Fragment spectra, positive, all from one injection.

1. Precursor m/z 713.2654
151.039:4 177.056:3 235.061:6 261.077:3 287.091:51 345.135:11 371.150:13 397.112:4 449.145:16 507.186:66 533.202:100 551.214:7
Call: Ion formula probably C33H45O17+. Retention time: 4.4 min.
Assigned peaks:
551.214 C27H35O12+
533.202 C27H33O11+
507.186 C25H31O11+
449.145 C22H25O10+
397.112 C18H21O10+
371.150 C21H23O6+
345.135 C19H21O6+
287.091 C16H15O5+
235.061 C12H11O5+
151.039 C8H7O3+

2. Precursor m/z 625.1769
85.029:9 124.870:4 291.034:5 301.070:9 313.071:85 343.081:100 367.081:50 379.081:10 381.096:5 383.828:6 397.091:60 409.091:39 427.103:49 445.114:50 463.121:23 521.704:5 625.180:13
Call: Composition C28H33O16+; not identified further. Retention time: 4.5 min.
Assigned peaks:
625.180 precursor
445.114 C22H21O10+
427.103 C22H19O9+
397.091 C21H17O8+
381.096 C21H17O7+
367.081 C20H15O7+
343.081 C18H15O7+
313.071 C17H13O6+
301.070 C16H13O6+
291.034 C10H11O10+
85.029 C4H5O2+

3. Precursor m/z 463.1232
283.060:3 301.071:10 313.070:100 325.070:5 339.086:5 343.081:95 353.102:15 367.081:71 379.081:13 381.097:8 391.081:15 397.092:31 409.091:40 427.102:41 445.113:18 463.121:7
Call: Composition C22H23O11+; not identified further. Retention time: 4.5 min.
Assigned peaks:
463.121 precursor
445.113 C22H21O10+ (loss of H2O)
427.102 C22H19O9+ (loss of 2 H2O)
409.091 C22H17O8+ (loss of 3 H2O)
397.092 C21H17O8+ (loss of CH6O3)
391.081 C22H15O7+ (loss of H8O4)
381.097 C21H17O7+ (loss of CH6O4)
379.081 C21H15O7+ (loss of CH8O4)
367.081 C20H15O7+ (loss of C2H8O4)
353.102 C20H17O6+
343.081 C18H15O7+
339.086 C19H15O6+
325.070 C18H13O6+
313.070 C17H13O6+
301.071 C16H13O6+

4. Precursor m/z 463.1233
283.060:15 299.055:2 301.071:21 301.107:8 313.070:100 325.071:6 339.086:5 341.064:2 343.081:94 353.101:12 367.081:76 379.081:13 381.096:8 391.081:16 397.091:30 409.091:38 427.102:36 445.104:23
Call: Composition C22H23O11+; not identified further. Class: Flavonoids. Retention time: 4.6 min.
Assigned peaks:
427.102 C22H19O9+ (loss of 2 H2O)
409.091 C22H17O8+ (loss of 3 H2O)
397.091 C21H17O8+ (loss of CH6O3)
391.081 C22H15O7+ (loss of H8O4)
381.096 C21H17O7+ (loss of CH6O4)
379.081 C21H15O7+ (loss of CH8O4)
367.081 C20H15O7+ (loss of C2H8O4)
353.101 C20H17O6+
343.081 C18H15O7+
339.086 C19H15O6+
325.071 C18H13O6+
313.070 C17H13O6+
301.107 C17H17O5+
301.071 C16H13O6+
283.060 C16H11O5+

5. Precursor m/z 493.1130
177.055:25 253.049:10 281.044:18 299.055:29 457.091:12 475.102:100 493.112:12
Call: Composition C26H21O10+; not identified further. Retention time: 4.6 min.
Assigned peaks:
493.112 precursor
475.102 C26H19O9+ (loss of H2O)
457.091 C26H17O8+ (loss of 2 H2O)
299.055 C16H11O6+
281.044 C16H9O5+
253.049 C15H9O4+
177.055 C10H9O3+

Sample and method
Species: Aloe camperi
Instrument: Orbitrap Fusion
Sample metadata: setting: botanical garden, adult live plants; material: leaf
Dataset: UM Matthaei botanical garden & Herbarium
